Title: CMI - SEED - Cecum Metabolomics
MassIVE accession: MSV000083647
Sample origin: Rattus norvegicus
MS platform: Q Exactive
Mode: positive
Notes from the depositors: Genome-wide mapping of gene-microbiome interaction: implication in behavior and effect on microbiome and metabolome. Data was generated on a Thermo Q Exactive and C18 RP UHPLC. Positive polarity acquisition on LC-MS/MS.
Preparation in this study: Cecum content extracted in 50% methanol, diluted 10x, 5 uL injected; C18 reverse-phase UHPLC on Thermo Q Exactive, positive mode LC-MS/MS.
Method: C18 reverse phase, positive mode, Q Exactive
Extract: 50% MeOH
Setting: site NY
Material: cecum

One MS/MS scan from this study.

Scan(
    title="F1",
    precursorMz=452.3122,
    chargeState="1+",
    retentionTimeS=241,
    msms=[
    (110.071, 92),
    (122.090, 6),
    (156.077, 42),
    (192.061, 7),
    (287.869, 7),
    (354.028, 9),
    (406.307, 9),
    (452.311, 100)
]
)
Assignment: C24H42N3O5+; most likely C24H41N3O5 as [M+H]+. No structure assigned. Estimated probability 0.82.
Peaks: m/z 110.071 C5H8N3+ | m/z 156.077 C6H10N3O2+ | m/z 192.061 C5H10N3O5+ | m/z 406.307 C23H40N3O3+ (loss of CH2O2) | m/z 452.311 precursor
